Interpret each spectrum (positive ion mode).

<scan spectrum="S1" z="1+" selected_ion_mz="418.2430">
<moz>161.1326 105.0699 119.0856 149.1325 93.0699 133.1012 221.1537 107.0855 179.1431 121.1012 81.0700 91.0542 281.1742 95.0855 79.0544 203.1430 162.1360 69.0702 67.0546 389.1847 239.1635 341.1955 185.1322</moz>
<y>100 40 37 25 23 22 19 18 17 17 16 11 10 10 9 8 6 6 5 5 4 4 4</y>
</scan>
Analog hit: 2-[2-[(Z)-pent-2-enyl]-3-[3,4,5-trihydroxy-6-(hydroxymethyl)oxan-2-yl]oxycyclopentyl]acetic acid | CCC=CCC1C(CC(=O)O)CCC1OC1OC(CO)C(O)C(O)C1O | [M+NH4]+ | delta +26.0157 | +C2H2. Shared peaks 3, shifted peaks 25. That gives C20H32O8 ([M+NH4]+). The formula is firmer than the structure. Observed at 333 s.
Peaks: 67.0546 C5H7+; 69.0702 C5H9+; 79.0544 C6H7+; 81.0700 C6H9+; 91.0542 C7H7+; 93.0699 C7H9+; 95.0855 C7H11+; 105.0699 C8H9+; 107.0855 C8H11+; 119.0856 C9H11+; 121.1012 C9H13+; 149.1325 C11H17+; 161.1326 C12H17+; 179.1431 C12H19O+; 185.1322 C14H17+; 203.1430 C14H19O+; 221.1537 C14H21O2+; 239.1635 C14H23O3+

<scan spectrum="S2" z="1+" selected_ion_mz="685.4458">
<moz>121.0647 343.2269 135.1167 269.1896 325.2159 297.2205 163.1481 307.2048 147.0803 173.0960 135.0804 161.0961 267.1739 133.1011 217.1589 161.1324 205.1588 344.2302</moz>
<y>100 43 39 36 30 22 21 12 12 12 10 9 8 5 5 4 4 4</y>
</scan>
Composition C44H61O6+; not identified further. Likely class: Steroids and steroid derivatives. Estimated probability 0.93. Observed at 323 s.
Peaks: 121.0647 C8H9O+; 135.0804 C9H11O+; 135.1167 C10H15+; 147.0803 C10H11O+; 161.0961 C11H13O+; 161.1324 C12H17+; 163.1481 C12H19+; 173.0960 C12H13O+; 205.1588 C14H21O+; 217.1589 C15H21O+; 267.1739 C19H23O+; 269.1896 C19H25O+; 297.2205 C21H29O+; 307.2048 C22H27O+; 325.2159 C22H29O2+; 343.2269 C22H31O3+
Ranked candidates for C22H30O3 [2M+H]+: 0.30 3-oxo-23,24-bisnorchola-1,4-dien-22-oate, CC(C(=O)O)C1CCC2C3CCC4=CC(=O)C=CC4(C)C3CCC12C; 0.70 none of these

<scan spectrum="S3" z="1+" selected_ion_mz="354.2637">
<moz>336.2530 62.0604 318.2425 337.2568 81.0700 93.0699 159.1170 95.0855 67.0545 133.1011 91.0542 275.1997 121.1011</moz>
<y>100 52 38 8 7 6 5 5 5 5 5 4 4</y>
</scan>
Likely formula C20H35NO4 ([M+H]+, ion C20H36NO4+). Estimated probability 0.81. Observed at 313 s.
Peaks: 62.0604 C2H8NO+; 67.0545 C5H7+; 81.0700 C6H9+; 91.0542 C7H7+; 93.0699 C7H9+; 95.0855 C7H11+; 121.1011 C9H13+; 159.1170 C12H15+; 275.1997 C18H27O2+; 318.2425 C20H32NO2+; 336.2530 C20H34NO3+

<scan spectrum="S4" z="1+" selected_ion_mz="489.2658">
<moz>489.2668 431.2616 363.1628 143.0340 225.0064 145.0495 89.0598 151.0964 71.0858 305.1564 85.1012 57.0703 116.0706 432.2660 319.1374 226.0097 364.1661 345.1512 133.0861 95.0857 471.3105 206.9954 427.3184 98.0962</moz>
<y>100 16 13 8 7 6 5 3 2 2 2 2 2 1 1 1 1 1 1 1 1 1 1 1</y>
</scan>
Likely formula C22H42O10 ([M+Na]+, ion C22H42NaO10+). Estimated probability 0.94. Observed at 315 s.
Peaks: 57.0703 C4H9+; 71.0858 C5H11+; 85.1012 C6H13+; 89.0598 C4H9O2+; 95.0857 C7H11+; 143.0340 C6H7O4+; 145.0495 C6H9O4+; 151.0964 C6H15O4+; 305.1564 C12H26NaO7+; 345.1512 C14H26NaO8+; 363.1628 C14H28NaO9+; 489.2668 C22H42NaO10+ precursor
Ranked candidates for C22H42O10 [M+Na]+: 0.41 CCCCCCCC(=O)OCCOCCOCCOCCOCCOCCOCC(=O)O; 0.30 CCCCC(CC)C(=O)OCCOCCOCCOCCOCCOCCOCC(=O)O; 0.29 none of these

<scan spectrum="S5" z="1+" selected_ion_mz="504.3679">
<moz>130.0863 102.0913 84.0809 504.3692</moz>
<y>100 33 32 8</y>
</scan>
Tentative composition C30H50NO5+. Estimated probability 0.85. Observed at 326 s.
Peaks: 84.0809 C5H10N+; 102.0913 C5H12NO+; 130.0863 C6H12NO2+; 504.3692 C30H50NO5+ precursor

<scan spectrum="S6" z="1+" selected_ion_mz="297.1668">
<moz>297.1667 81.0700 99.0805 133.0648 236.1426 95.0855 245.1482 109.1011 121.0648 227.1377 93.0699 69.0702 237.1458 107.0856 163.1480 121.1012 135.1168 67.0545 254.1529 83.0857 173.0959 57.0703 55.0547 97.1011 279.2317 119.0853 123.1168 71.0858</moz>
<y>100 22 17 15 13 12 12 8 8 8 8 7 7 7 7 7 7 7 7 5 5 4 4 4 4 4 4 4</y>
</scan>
Composition C14H26NaO5+; not identified further. Another ion of the same compound would help confirm this. Estimated probability 0.92. Observed at 326 s.
Peaks: 55.0547 C4H7+; 57.0703 C4H9+; 67.0545 C5H7+; 69.0702 C5H9+; 71.0858 C5H11+; 81.0700 C6H9+; 83.0857 C6H11+; 93.0699 C7H9+; 95.0855 C7H11+; 97.1011 C7H13+; 99.0805 C6H11O+; 107.0856 C8H11+; 109.1011 C8H13+; 119.0853 C9H11+; 121.0648 C8H9O+; 121.1012 C9H13+; 123.1168 C9H15+; 133.0648 C9H9O+; 135.1168 C10H15+; 163.1480 C12H19+; 173.0959 C12H13O+; 237.1458 C12H22NaO3+; 297.1667 C14H26NaO5+ precursor

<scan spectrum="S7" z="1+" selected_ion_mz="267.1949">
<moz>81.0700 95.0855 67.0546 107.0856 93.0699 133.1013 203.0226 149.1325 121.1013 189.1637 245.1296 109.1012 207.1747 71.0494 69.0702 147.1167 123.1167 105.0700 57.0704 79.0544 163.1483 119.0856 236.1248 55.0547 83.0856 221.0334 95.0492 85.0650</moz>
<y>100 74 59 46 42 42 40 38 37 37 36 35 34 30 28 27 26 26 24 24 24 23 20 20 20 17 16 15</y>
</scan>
Composition C16H27O3+; not identified further. Estimated probability 0.99. Observed at 352 s.
Peaks: 55.0547 C4H7+; 57.0704 C4H9+; 67.0546 C5H7+; 69.0702 C5H9+; 71.0494 C4H7O+; 79.0544 C6H7+; 81.0700 C6H9+; 83.0856 C6H11+; 85.0650 C5H9O+; 93.0699 C7H9+; 95.0492 C6H7O+; 95.0855 C7H11+; 105.0700 C8H9+; 107.0856 C8H11+; 109.1012 C8H13+; 119.0856 C9H11+; 121.1013 C9H13+; 123.1167 C9H15+; 147.1167 C11H15+; 149.1325 C11H17+; 163.1483 C12H19+; 189.1637 C14H21+; 207.1747 C14H23O+

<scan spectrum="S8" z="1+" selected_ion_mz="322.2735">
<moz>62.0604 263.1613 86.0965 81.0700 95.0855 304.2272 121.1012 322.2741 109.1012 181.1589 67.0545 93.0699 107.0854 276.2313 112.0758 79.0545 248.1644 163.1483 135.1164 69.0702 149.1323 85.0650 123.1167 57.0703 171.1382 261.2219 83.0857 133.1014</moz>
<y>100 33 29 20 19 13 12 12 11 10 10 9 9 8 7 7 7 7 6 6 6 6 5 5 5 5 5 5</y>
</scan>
[M+H]+ of NAE 18:3, C20H35NO2 (rule-based lipid annotation). Observed at 335 s.
Peaks: 57.0703 C4H9+; 62.0604 C2H8NO+; 67.0545 C5H7+; 69.0702 C5H9+; 79.0545 C6H7+; 81.0700 C6H9+; 83.0857 C6H11+; 85.0650 C5H9O+; 93.0699 C7H9+; 95.0855 C7H11+; 107.0854 C8H11+; 109.1012 C8H13+; 112.0758 C6H10NO+; 121.1012 C9H13+; 123.1167 C9H15+; 135.1164 C10H15+; 149.1323 C11H17+; 163.1483 C12H19+; 171.1382 C10H19O2+; 181.1589 C12H21O+; 261.2219 C18H29O+; 276.2313 C18H30NO+; 322.2741 C20H36NO2+ precursor

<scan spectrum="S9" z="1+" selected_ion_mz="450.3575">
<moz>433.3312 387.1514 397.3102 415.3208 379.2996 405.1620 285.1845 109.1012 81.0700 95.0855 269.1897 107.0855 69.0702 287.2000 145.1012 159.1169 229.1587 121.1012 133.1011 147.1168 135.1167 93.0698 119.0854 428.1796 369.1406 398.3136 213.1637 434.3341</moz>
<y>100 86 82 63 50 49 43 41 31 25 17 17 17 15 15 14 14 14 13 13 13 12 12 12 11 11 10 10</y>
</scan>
Likely formula C27H44O4 ([M+NH4]+, ion C27H48NO4+). Estimated probability 0.98. Observed at 335 s.
Peaks: 69.0702 C5H9+; 81.0700 C6H9+; 93.0698 C7H9+; 95.0855 C7H11+; 107.0855 C8H11+; 109.1012 C8H13+; 119.0854 C9H11+; 121.1012 C9H13+; 135.1167 C10H15+; 145.1012 C11H13+; 147.1168 C11H15+; 159.1169 C12H15+; 213.1637 C16H21+; 229.1587 C16H21O+; 379.2996 C27H39O+; 397.3102 C27H41O2+; 415.3208 C27H43O3+; 433.3312 C27H45O4+
Ranked candidates for C27H44O4 [M+NH4]+: 0.14 Calcitetrol, C=C1C(=CC=C2CCCC3(C)C2CCC3C(C)CCC(O)C(C)(C)O)CC(O)CC1O; 0.05 CC(C)=CCCC(CO)C1CCC2C3=CC(O)C4(O)CC(O)CCC4(C)C3CCC21C; 0.04 2,22-dideoxyecdysone, CC(CCCC(C)(C)O)C1CCC2(O)C3=CC(=O)C4CC(O)CCC4(C)C3CCC12C; 0.03 1-alpha-25,26-dihydroxy-vitamin D3, C=C1C(=CC=C2CCCC3(C)C2CCC3C(C)CCCC(C)(O)CO)CC(O)CC1O; 0.74 none of these

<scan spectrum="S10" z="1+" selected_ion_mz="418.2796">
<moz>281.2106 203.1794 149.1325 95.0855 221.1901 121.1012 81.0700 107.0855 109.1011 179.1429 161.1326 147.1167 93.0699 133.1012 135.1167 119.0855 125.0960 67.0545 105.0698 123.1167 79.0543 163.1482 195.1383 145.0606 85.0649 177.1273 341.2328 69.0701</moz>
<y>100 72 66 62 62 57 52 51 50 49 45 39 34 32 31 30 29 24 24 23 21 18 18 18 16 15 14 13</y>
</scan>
Likely formula C21H36O7 ([M+NH4]+, ion C21H40NO7+). Estimated probability 0.98. Observed at 353 s.
Peaks: 67.0545 C5H7+; 69.0701 C5H9+; 79.0543 C6H7+; 81.0700 C6H9+; 85.0649 C5H9O+; 93.0699 C7H9+; 95.0855 C7H11+; 105.0698 C8H9+; 107.0855 C8H11+; 109.1011 C8H13+; 119.0855 C9H11+; 121.1012 C9H13+; 123.1167 C9H15+; 125.0960 C8H13O+; 135.1167 C10H15+; 147.1167 C11H15+; 149.1325 C11H17+; 161.1326 C12H17+; 163.1482 C12H19+; 177.1273 C12H17O+; 179.1429 C12H19O+; 195.1383 C12H19O2+; 203.1794 C15H23+; 221.1901 C15H25O+; 281.2106 C17H29O3+; 341.2328 C19H33O5+

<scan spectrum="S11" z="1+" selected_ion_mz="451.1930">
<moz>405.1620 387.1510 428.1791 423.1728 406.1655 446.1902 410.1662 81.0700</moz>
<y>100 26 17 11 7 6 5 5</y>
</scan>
No annotation. Observed at 324 s.

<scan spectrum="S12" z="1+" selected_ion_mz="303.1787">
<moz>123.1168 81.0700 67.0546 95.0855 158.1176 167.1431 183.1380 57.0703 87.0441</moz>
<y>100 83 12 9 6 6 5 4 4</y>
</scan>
Likely formula C15H26O6 ([M+H]+, ion C15H27O6+). Estimated probability 0.93. Observed at 316 s.
Peaks: 57.0703 C4H9+; 67.0546 C5H7+; 81.0700 C6H9+; 87.0441 C4H7O2+; 95.0855 C7H11+; 123.1168 C9H15+; 167.1431 C11H19O+; 183.1380 C11H19O2+

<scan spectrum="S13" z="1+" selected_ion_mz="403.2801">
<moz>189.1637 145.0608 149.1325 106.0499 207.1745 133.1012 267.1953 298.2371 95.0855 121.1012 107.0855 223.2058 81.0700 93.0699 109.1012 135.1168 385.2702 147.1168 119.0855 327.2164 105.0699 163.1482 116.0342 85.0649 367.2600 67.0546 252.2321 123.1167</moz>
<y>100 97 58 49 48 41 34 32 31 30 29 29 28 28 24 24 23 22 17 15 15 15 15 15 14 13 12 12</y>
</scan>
Likely formula C20H38N2O6 ([M+H]+, ion C20H39N2O6+). Likely class: Carboxylic acids and derivatives. Estimated probability 0.99. Observed at 340 s.
Peaks: 67.0546 C5H7+; 81.0700 C6H9+; 85.0649 C5H9O+; 93.0699 C7H9+; 95.0855 C7H11+; 105.0699 C8H9+; 106.0499 C3H8NO3+; 107.0855 C8H11+; 109.1012 C8H13+; 116.0342 C4H6NO3+; 119.0855 C9H11+; 121.1012 C9H13+; 123.1167 C9H15+; 135.1168 C10H15+; 145.0608 C5H9N2O3+; 147.1168 C11H15+; 149.1325 C11H17+; 163.1482 C12H19+; 189.1637 C14H21+; 207.1745 C14H23O+; 223.2058 C15H27O+; 252.2321 C16H30NO+; 267.1953 C16H27O3+; 298.2371 C17H32NO3+; 327.2164 C18H31O5+; 367.2600 C20H35N2O4+; 385.2702 C20H37N2O5+
Ranked candidates for C20H38N2O6 [M+H]+: 0.11 CC(C)CCCCCCCCCC(O)CC(=O)NCC(=O)NC(CO)C(=O)O (in silico); 0.05 CCCCCCCCCCCCC(O)CC(=O)NCC(=O)NC(CO)C(=O)O (in silico); 0.84 none of these

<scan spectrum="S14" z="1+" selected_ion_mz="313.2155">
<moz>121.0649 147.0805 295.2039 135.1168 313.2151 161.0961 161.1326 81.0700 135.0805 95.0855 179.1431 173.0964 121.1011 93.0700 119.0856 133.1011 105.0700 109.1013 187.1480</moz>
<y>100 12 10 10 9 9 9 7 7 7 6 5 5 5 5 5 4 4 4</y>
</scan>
Likely formula C21H28O2 ([M+H]+, ion C21H29O2+). Estimated probability 0.90. Observed at 333 s.
Peaks: 81.0700 C6H9+; 93.0700 C7H9+; 95.0855 C7H11+; 105.0700 C8H9+; 109.1013 C8H13+; 119.0856 C9H11+; 121.0649 C8H9O+; 121.1011 C9H13+; 135.0805 C9H11O+; 135.1168 C10H15+; 147.0805 C10H11O+; 161.0961 C11H13O+; 161.1326 C12H17+; 173.0964 C12H13O+; 179.1431 C12H19O+; 187.1480 C14H19+; 313.2151 C21H29O2+ precursor
Ranked candidates for C21H28O2 [M+H]+: 0.48 Delta(1)-progesterone, CC(=O)C1CCC2C3CCC4=CC(=O)C=CC4(C)C3CCC12C; 0.05 CCCC12CCC3C(CCC4=CC(=O)C=CC43C)C1CCC2=O; 0.05 18-hydroxypregna-1,4,20-trien-3-one, C=CC1CCC2C3CCC4=CC(=O)C=CC4(C)C3CCC12CO; 0.42 none of these

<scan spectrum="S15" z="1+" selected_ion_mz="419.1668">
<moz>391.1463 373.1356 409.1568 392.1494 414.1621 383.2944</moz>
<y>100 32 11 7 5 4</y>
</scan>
Unknown. Observed at 314 s.

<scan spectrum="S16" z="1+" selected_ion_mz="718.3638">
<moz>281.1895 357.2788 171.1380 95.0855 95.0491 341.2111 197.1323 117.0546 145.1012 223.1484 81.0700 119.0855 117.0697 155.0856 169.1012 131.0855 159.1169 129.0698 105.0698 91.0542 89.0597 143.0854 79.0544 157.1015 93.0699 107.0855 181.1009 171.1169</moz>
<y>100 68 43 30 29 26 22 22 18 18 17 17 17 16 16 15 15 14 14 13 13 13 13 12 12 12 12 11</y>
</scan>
Likely formula C34H52O15 ([M+NH4]+, ion C34H56NO15+). Estimated probability 0.93. Observed at 343 s.
Peaks: 79.0544 C6H7+; 81.0700 C6H9+; 89.0597 C4H9O2+; 91.0542 C7H7+; 93.0699 C7H9+; 95.0491 C6H7O+; 95.0855 C7H11+; 105.0698 C8H9+; 107.0855 C8H11+; 117.0546 C5H9O3+; 117.0697 C9H9+; 119.0855 C9H11+; 129.0698 C10H9+; 131.0855 C10H11+; 143.0854 C11H11+; 145.1012 C11H13+; 155.0856 C12H11+; 157.1015 C12H13+; 159.1169 C12H15+; 169.1012 C13H13+; 171.1169 C13H15+; 171.1380 C10H19O2+; 181.1009 C14H13+; 197.1323 C15H17+; 223.1484 C17H19+; 281.1895 C20H25O+; 341.2111 C22H29O3+; 357.2788 C24H37O2+

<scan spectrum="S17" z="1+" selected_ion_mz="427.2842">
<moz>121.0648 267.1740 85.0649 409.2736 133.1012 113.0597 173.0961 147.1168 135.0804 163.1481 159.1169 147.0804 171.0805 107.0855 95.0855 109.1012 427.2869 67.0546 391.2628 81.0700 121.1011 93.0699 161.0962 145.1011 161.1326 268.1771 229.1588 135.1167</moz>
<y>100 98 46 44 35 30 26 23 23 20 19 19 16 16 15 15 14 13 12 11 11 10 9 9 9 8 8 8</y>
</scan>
Likely formula C27H38O4 ([M+H]+, ion C27H39O4+). Estimated probability 0.95. Observed at 360 s.
Peaks: 67.0546 C5H7+; 81.0700 C6H9+; 85.0649 C5H9O+; 93.0699 C7H9+; 95.0855 C7H11+; 107.0855 C8H11+; 109.1012 C8H13+; 113.0597 C6H9O2+; 121.0648 C8H9O+; 121.1011 C9H13+; 135.0804 C9H11O+; 135.1167 C10H15+; 145.1011 C11H13+; 147.0804 C10H11O+; 147.1168 C11H15+; 159.1169 C12H15+; 161.0962 C11H13O+; 161.1326 C12H17+; 163.1481 C12H19+; 171.0805 C12H11O+; 173.0961 C12H13O+; 229.1588 C16H21O+; 267.1740 C19H23O+; 391.2628 C27H35O2+; 409.2736 C27H37O3+; 427.2869 C27H39O4+ precursor

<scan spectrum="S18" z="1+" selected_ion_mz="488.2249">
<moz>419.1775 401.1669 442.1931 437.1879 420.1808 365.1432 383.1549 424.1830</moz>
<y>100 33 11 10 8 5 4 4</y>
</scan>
Not annotated. Observed at 344 s.

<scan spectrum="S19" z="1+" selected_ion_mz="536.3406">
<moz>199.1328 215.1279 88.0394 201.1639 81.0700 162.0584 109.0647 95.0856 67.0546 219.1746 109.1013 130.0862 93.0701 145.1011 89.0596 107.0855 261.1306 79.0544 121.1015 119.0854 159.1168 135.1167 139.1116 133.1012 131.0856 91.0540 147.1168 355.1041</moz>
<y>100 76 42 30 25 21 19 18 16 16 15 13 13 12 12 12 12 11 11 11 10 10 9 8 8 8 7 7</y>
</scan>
Composition C26H50NO10+; not identified further. Estimated probability 0.99. Observed at 328 s.
Peaks: 67.0546 C5H7+; 79.0544 C6H7+; 81.0700 C6H9+; 89.0596 C4H9O2+; 91.0540 C7H7+; 93.0701 C7H9+; 95.0856 C7H11+; 107.0855 C8H11+; 109.0647 C7H9O+; 109.1013 C8H13+; 119.0854 C9H11+; 121.1015 C9H13+; 131.0856 C10H11+; 135.1167 C10H15+; 139.1116 C9H15O+; 145.1011 C11H13+; 147.1168 C11H15+; 159.1168 C12H15+; 199.1328 C11H19O3+; 201.1639 C15H21+; 215.1279 C11H19O4+; 219.1746 C15H23O+

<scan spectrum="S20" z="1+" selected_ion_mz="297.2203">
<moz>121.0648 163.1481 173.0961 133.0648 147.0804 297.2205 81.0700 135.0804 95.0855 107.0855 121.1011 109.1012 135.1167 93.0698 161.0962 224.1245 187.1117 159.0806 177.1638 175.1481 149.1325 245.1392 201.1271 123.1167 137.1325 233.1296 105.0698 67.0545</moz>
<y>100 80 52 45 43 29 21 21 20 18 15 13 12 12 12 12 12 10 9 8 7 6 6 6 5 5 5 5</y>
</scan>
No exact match. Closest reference: Methandrostenolone, CC12C=CC(=O)C=C1CCC1C2CCC2(C)C1CCC2(C)O ([M+H-H2O]+ 283.2056), shifted by +14.0157 (+CH2). (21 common, 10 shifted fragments) Ion formula C21H29O+. Most simply one more CH2 (methylated form or homolog), position undetermined. Treat the relationship as a lead only. Observed at 323 s.
Peaks: 67.0545 C5H7+; 81.0700 C6H9+; 93.0698 C7H9+; 95.0855 C7H11+; 105.0698 C8H9+; 107.0855 C8H11+; 109.1012 C8H13+; 121.0648 C8H9O+; 121.1011 C9H13+; 123.1167 C9H15+; 133.0648 C9H9O+; 135.0804 C9H11O+; 135.1167 C10H15+; 137.1325 C10H17+; 147.0804 C10H11O+; 149.1325 C11H17+; 159.0806 C11H11O+; 161.0962 C11H13O+; 163.1481 C12H19+; 173.0961 C12H13O+; 175.1481 C13H19+; 177.1638 C13H21+; 187.1117 C13H15O+; 201.1271 C14H17O+; 297.2205 C21H29O+ precursor

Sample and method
Organism or sample type: Homo sapiens
Mass spectrometer: Q Exactive
Study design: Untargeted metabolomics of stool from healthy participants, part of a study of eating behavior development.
Extract: ethanol-water (9:1)
Material: stool
Clinical group: healthy
Method: C18 RP-UHPLC, Q Exactive, positive mode
Project: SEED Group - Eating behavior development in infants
Tags: Metabolomics
MassIVE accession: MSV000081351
